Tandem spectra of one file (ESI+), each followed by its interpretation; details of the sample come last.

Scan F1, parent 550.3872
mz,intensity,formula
104.1069,44,C5H14NO+
184.0737,100,C5H15NO4P+
258.1103,2,
367.3216,3,
532.3767,11,C28H55NO6P+ (H2O lost)
550.3870,24,precursor
Annotation: Lipid: LPC 20:1 (C28H56NO7P, [M+H]+). Double-bond position and branching are not determined. RT = 1450 s

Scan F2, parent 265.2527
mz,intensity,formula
95.0855,9,C7H11+
97.0648,3,C6H9O+
97.1012,10,C7H13+
107.0857,2,C8H11+
109.1014,8,C8H13+
111.0806,4,C7H11O+
111.1170,6,C8H15+
121.1014,6,C9H13+
123.1172,5,C9H15+
125.0964,2,C8H13O+
125.1327,1,C9H17+
135.1172,8,C10H15+
137.1329,3,C10H17+
139.1122,2,C9H15O+
149.1329,7,C11H17+
151.1485,3,C11H19+
163.1486,4,C12H19+
165.1643,2,C12H21+
177.1644,3,C13H21+ (C5H12O lost)
191.1801,2,C14H23+ (C4H10O lost)
247.2428,22,C18H31+ (H2O lost)
265.2531,100,precursor
Annotation: Ion formula C18H33O+; adduct and structure open. Class: Fatty Acyls. Estimated probability 1.00. RT = 1452 s

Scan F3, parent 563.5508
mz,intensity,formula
95.0855,7,C7H11+
97.1012,11,C7H13+
100.0758,5,C5H10NO+
109.1011,6,C8H13+
111.0808,4,C7H11O+
111.1167,6,C8H15+
114.0913,8,C6H12NO+
121.1013,5,C9H13+
123.1168,4,
125.0962,4,
128.1071,6,C7H14NO+
135.1171,10,C10H15+
139.1119,4,C9H15O+
142.1229,6,C8H16NO+
149.1324,10,C11H17+
153.1277,4,C10H17O+
156.1390,3,
163.1482,6,C12H19+
177.1648,4,C13H21+
247.2423,34,C18H31+
265.2528,33,C18H33O+
282.2796,100,C18H36NO+
Annotation: Ion formula C36H71N2O2+; adduct and structure open. Class: Fatty Acyls. Estimated probability 1.00. RT = 1455 s

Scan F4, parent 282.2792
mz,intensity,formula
95.0854,8,C7H11+
97.1011,13,C7H13+
100.0757,6,C5H10NO+
109.1013,7,C8H13+
111.0806,5,C7H11O+
111.1170,9,C8H15+
114.0915,10,C6H12NO+
121.1014,7,C9H13+
123.1171,4,C9H15+
125.0964,5,C8H13O+
128.1073,8,C7H14NO+
135.1172,11,C10H15+
139.1120,5,C9H15O+
142.1230,6,C8H16NO+
149.1328,11,C11H17+
156.1387,5,C9H18NO+
163.1485,7,
170.1544,4,C10H20NO+
177.1643,5,
247.2427,36,C18H31+ (H2O + NH3 lost)
265.2531,32,C18H33O+ (NH3 lost)
282.2798,100,precursor
Annotation: Ion formula C18H36NO+; adduct and structure open. Estimated probability 1.00. RT = 1459 s

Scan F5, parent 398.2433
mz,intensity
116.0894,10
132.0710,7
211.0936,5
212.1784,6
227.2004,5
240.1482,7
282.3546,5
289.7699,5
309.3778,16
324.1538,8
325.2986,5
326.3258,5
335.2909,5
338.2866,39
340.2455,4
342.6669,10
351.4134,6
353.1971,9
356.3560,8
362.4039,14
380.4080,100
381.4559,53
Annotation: No confident match or formula. RT = 1483 s

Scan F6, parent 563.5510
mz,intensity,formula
95.0855,9,C7H11+
97.1011,12,C7H13+
100.0752,5,C5H10NO+
109.1016,8,C8H13+
111.0808,5,C7H11O+
111.1168,8,C8H15+
114.0914,8,C6H12NO+
121.1014,7,C9H13+
123.1170,5,C9H15+
125.0964,4,
125.1327,4,
128.1071,8,C7H14NO+
135.1172,10,C10H15+
139.1118,5,C9H15O+
142.1228,7,C8H16NO+
149.1326,11,C11H17+
156.1392,5,C9H18NO+
163.1482,5,C12H19+
177.1635,5,C13H21+
247.2427,34,C18H31+
265.2528,35,C18H33O+
282.2796,100,C18H36NO+
Annotation: Ion formula C36H71N2O2+; adduct and structure open. Estimated probability 1.00. RT = 1517 s

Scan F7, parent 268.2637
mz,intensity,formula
95.0854,2,C7H11+
97.1011,4,C7H13+
100.0756,2,C5H10NO+
109.1012,2,C8H13+
111.0805,2,C7H11O+
111.1169,3,C8H15+
114.0913,4,C6H12NO+
121.1012,2,C9H13+
123.1170,2,C9H15+
128.1073,3,C7H14NO+
135.1172,3,C10H15+
136.0621,3,
137.1327,2,C10H17+
139.1123,2,C9H15O+
142.1230,3,C8H16NO+
149.1327,4,
156.1384,2,C9H18NO+
163.1485,3,
177.1641,2,
233.2269,17,C17H29+ (H2O + NH3 lost)
251.2375,16,C17H31O+ (NH3 lost)
268.2638,100,precursor
Annotation: Ion formula C17H34NO+; adduct and structure open. Estimated probability 0.98. RT = 1539 s

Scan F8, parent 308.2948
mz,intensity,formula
95.0855,15,C7H11+
97.1012,11,C7H13+
109.1013,15,C8H13+
111.1170,6,C8H15+
114.0915,8,C6H12NO+
121.1014,9,C9H13+
123.1171,11,C9H15+
128.1073,8,C7H14NO+
135.1172,10,C10H15+
137.1328,7,C10H17+
142.1230,8,C8H16NO+
147.1172,7,C11H15+
149.1330,8,C11H17+
156.1387,7,C9H18NO+
161.1329,8,C12H17+
175.1485,7,
177.1643,7,C13H21+
193.1955,6,C14H25+
212.2016,7,C13H26NO+ (C7H12 lost)
273.2583,57,C20H33+ (H2O + NH3 lost)
291.2691,98,C20H35O+ (NH3 lost)
308.2954,100,precursor
Annotation: Ion formula C20H38NO+; adduct and structure open. Estimated probability 0.99. RT = 1541 s

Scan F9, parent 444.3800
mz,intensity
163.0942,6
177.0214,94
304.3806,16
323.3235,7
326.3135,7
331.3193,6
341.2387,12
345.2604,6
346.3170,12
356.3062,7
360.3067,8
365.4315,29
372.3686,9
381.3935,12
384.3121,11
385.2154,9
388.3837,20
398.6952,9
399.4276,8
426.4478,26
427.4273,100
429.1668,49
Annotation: No annotation. RT = 1575 s

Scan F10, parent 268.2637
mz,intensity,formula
95.0853,3,C7H11+
97.1010,4,C7H13+
100.0755,2,C5H10NO+
109.1013,2,C8H13+
111.1167,3,C8H15+
114.0914,4,C6H12NO+
121.1013,2,C9H13+
123.1168,2,C9H15+
128.1071,3,C7H14NO+
135.1170,4,C10H15+
136.0621,2,
137.1326,2,C10H17+
139.1119,2,C9H15O+
142.1230,2,C8H16NO+
149.1326,4,
156.1384,2,C9H18NO+
163.1483,3,
170.1542,2,C10H20NO+ (C7H14 lost)
177.1643,2,
233.2267,17,C17H29+ (H2O + NH3 lost)
251.2374,16,C17H31O+ (NH3 lost)
268.2638,100,precursor
Annotation: Ion formula C17H34NO+; adduct and structure open. Estimated probability 0.97. RT = 1598 s

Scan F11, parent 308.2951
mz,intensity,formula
95.0855,15,C7H11+
97.1012,9,C7H13+
109.1014,14,C8H13+
111.1170,7,C8H15+
114.0915,9,C6H12NO+
121.1014,8,C9H13+
123.1171,12,C9H15+
128.1073,8,C7H14NO+
135.1173,9,C10H15+
137.1329,8,C10H17+
142.1230,8,C8H16NO+
147.1173,7,C11H15+
149.1329,7,C11H17+
151.1485,6,C11H19+
156.1387,6,C9H18NO+
161.1330,6,C12H17+
175.1485,6,
177.1643,8,C13H21+
193.1957,7,C14H25+
273.2583,56,C20H33+ (H2O + NH3 lost)
291.2692,100,C20H35O+ (NH3 lost)
308.2955,93,precursor
Annotation: Ion formula C20H38NO+; adduct and structure open. Estimated probability 0.99. RT = 1602 s

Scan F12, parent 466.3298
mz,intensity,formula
155.0107,4,
294.3159,100,C20H40N+
312.3264,39,C20H42NO+
392.2926,12,C20H43NO4P+ (C3H6O2 lost)
448.3193,19,C23H47NO5P+ (H2O lost)
466.3294,19,precursor
Annotation: C23H49NO6P+; most likely C23H48NO6P as [M+H]+. No structure assigned. Estimated probability 0.98. RT = 1630 s

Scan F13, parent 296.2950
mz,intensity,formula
95.0855,9,C7H11+
97.1012,13,C7H13+
100.0757,5,C5H10NO+
109.1014,8,C8H13+
111.0806,5,C7H11O+
111.1170,10,C8H15+
114.0915,10,C6H12NO+
121.1014,7,C9H13+
123.1172,5,C9H15+
125.1328,5,C9H17+
128.1073,9,C7H14NO+
135.1172,11,C10H15+
139.1121,5,C9H15O+
142.1230,6,C8H16NO+
149.1328,11,C11H17+
156.1387,5,C9H18NO+
163.1486,7,
170.1544,5,C10H20NO+
177.1644,5,
261.2583,35,C19H33+ (H2O + NH3 lost)
279.2689,32,C19H35O+ (NH3 lost)
296.2954,100,precursor
Annotation: Ion formula C19H38NO+; adduct and structure open. Estimated probability 0.99. RT = 1659 s

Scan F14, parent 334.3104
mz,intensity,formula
95.0854,8,C7H11+
109.1013,7,C8H13+
114.0911,2,
121.1013,2,C9H13+
123.1170,5,C9H15+
135.1171,3,C10H15+
137.1327,4,C10H17+
149.1328,3,C11H17+
151.1484,2,C11H19+
163.1482,2,
165.1642,2,C12H21+
173.1323,2,C13H17+
182.1542,2,C11H20NO+
187.1484,2,
196.1707,2,C12H22NO+
205.1964,2,
233.2271,2,
264.2325,2,
289.2895,2,C21H37+ (CH3NO lost)
299.2736,11,C22H35+ (H2O + NH3 lost)
317.2845,45,C22H37O+ (NH3 lost)
334.3108,100,precursor
Annotation: Ion formula C22H40NO+; adduct and structure open. Estimated probability 1.00. RT = 1660 s

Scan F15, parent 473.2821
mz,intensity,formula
305.0944,11,C16H18O4P+
319.1099,4,
361.1571,58,C20H26O4P+
363.1732,4,
375.1722,2,
417.2197,100,C24H34O4P+ (C4H8 lost)
473.2820,9,precursor
Annotation: C28H42O4P+; most likely C28H41O4P as [M+H]+. No structure assigned. Estimated probability 0.92. RT = 1718 s.
Structure candidates for C28H41O4P [M+H]+, most likely first: CC(C)(C)c1cc2c(c(C(C)(C)C)c1)OP(=O)(O)Oc1c-2cc(C(C)(C)C)cc1C(C)(C)C: 49%; CCCc1cc2c(c(C(C)(C)C)c1)OP(=O)(O)Oc1c(cc(CCC)cc1C(C)(C)C)CC2: 3%; something else: 48%

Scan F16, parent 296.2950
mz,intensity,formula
95.0855,6,C7H11+
97.1012,10,C7H13+
100.0757,4,C5H10NO+
109.1013,6,C8H13+
111.0807,3,C7H11O+
111.1170,7,C8H15+
114.0915,7,C6H12NO+
121.1015,5,C9H13+
123.1171,4,C9H15+
125.0964,3,C8H13O+
125.1328,3,C9H17+
128.1073,6,C7H14NO+
135.1172,8,C10H15+
142.1230,4,C8H16NO+
149.1329,7,C11H17+
156.1388,4,C9H18NO+
163.1485,5,
170.1544,3,C10H20NO+
177.1644,4,
261.2583,24,C19H33+ (H2O + NH3 lost)
279.2688,22,C19H35O+ (NH3 lost)
296.2954,100,precursor
Annotation: Ion formula C19H38NO+; adduct and structure open. Estimated probability 1.00. RT = 1724 s

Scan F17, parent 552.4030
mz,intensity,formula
104.1070,48,C5H14NO+
184.0737,100,C5H15NO4P+
258.1095,2,
369.3362,2,
534.3920,17,C28H57NO6P+ (H2O lost)
552.4032,70,precursor
Annotation: Lipid: LPC 20:0 (C28H58NO7P, [M+H]+). RT = 1752 s

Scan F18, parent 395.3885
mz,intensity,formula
95.0854,40,C7H11+
97.1010,53,C7H13+
109.1012,100,C8H13+
111.1169,63,C8H15+
121.1012,6,C9H13+
123.1170,70,C9H15+
125.1326,24,C9H17+
127.1118,17,C8H15O+
135.1171,7,C10H15+
137.1327,51,C10H17+
139.1482,5,C10H19+
149.1326,24,C11H17+
151.1483,61,C11H19+
163.1484,8,C12H19+
165.1639,23,C12H21+
177.1641,8,C13H21+
179.1798,11,C13H23+
191.1797,22,C14H23+
193.1954,13,C14H25+
205.1950,5,C15H25+
233.2269,11,
235.2421,5,C17H31+
Annotation: C26H51O2+; most likely C26H50O2 as [M+H]+. No structure assigned. Estimated probability 0.80. RT = 1775 s

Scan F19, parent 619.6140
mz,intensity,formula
95.0857,11,C7H11+
97.1011,12,C7H13+
111.1169,10,C8H15+
121.1008,8,C9H13+
123.1176,7,C9H15+
128.1078,8,C7H14NO+
128.9541,14,
132.0356,5,
135.1169,9,C10H15+
149.1327,11,C11H17+
184.0746,8,
275.2743,36,C20H35+
293.2848,29,C20H37O+
301.3051,5,
310.3106,100,C20H40NO+
374.4597,5,
379.6932,6,
543.7875,6,
Annotation: Ion formula C40H79N2O2+; adduct and structure open. Estimated probability 0.93. RT = 1802 s

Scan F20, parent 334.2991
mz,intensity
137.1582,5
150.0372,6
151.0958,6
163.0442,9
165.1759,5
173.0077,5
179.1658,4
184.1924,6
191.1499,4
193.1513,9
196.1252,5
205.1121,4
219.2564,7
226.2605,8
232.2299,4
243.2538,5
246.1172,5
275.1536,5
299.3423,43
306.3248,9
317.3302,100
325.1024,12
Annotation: Unknown. RT = 1820 s

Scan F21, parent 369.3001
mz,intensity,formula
95.0854,16,C7H11+
97.1012,9,C7H13+
109.1012,13,C8H13+
121.1011,10,C9H13+
123.1170,10,C9H15+
135.1171,13,C10H15+
137.1327,7,C10H17+
139.1120,10,C9H15O+
149.1328,11,C11H17+
153.1274,10,C10H17O+
163.1483,9,C12H19+
167.1436,10,C11H19O+
181.1595,7,C12H21O+
195.1743,6,C13H23O+
233.2269,30,C17H29+
251.2374,35,C17H31O+
261.2218,15,
279.2321,40,C18H31O2+ (C4H10O2 lost)
297.2429,100,C18H33O3+ (C4H8O lost)
315.2535,86,C18H35O4+ (C4H6 lost)
351.2895,19,C22H39O3+ (H2O lost)
369.3006,66,precursor
Annotation: Ion formula C22H41O4+; adduct and structure open. Estimated probability 0.92. RT = 1880 s.
Structure candidates, most likely first: 1,6-dioxacyclotetracosane-7,24-dione, O=C1CCCCCCCCCCCCCCCCC(=O)OCCCCO1 as [M+H]+: 25%; O=C(O)CCCCCCCCCCCCCCCCC(=O)OCCCCO as [M+H-H2O]+ (in silico): 4%; something else: 71%

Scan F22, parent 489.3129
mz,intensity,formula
222.9764,2,
321.1254,20,C17H22O4P+
377.1881,100,C21H30O4P+
433.2508,26,C25H38O4P+ (C4H8 lost)
489.3063,2,
Annotation: C29H46O4P+; most likely C29H45O4P as [M+H]+. No structure assigned. Estimated probability 0.92. RT = 1886 s.
Structure candidates for C29H45O4P [M+H]+, most likely first: bis(2,4-ditert-butylphenyl) methyl phosphate, COP(=O)(Oc1ccc(C(C)(C)C)cc1C(C)(C)C)Oc1ccc(C(C)(C)C)cc1C(C)(C)C: 37%; something else: 63%

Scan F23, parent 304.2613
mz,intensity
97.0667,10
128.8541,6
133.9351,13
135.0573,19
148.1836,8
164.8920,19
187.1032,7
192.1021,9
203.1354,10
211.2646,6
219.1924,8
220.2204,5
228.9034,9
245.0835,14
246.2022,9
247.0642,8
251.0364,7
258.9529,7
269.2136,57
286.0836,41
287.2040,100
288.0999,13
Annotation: No confident match or formula. RT = 1894 s

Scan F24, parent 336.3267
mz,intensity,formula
95.0854,14,C7H11+
97.1010,12,C7H13+
109.1012,14,C8H13+
111.1169,8,C8H15+
114.0914,8,C6H12NO+
121.1014,9,C9H13+
123.1171,10,C9H15+
128.1070,6,C7H14NO+
135.1172,9,C10H15+
137.1327,8,C10H17+
142.1227,6,C8H16NO+
149.1328,8,C11H17+
156.1382,6,C9H18NO+
161.1326,6,C12H17+
163.1482,5,C12H19+
165.1641,5,C12H21+
175.1483,6,C13H19+
189.1648,5,
205.1957,5,C15H25+
301.2894,46,C22H37+ (H2O + NH3 lost)
319.2998,90,C22H39O+ (NH3 lost)
336.3264,100,precursor
Annotation: Ion formula C22H42NO+; adduct and structure open. Estimated probability 0.99. RT = 1899 s

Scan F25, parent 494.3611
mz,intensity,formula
155.0108,4,
322.3473,100,C22H44N+
340.3581,40,C22H46NO+
420.3250,12,C22H47NO4P+ (C3H6O2 lost)
476.3506,19,C25H51NO5P+ (H2O lost)
494.3617,20,precursor
Annotation: [M+H]+ of LPE O-20:1, C25H52NO6P. Estimated probability 0.91. RT = 1951 s

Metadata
Source: Homo sapiens
MS platform: LTQ Orbitrap Velos
Sample: method: lipidomics, positive mode; time: 3 hours; treatment: icMERS-CoV infection; material: Calu-3 2B4 cells
Data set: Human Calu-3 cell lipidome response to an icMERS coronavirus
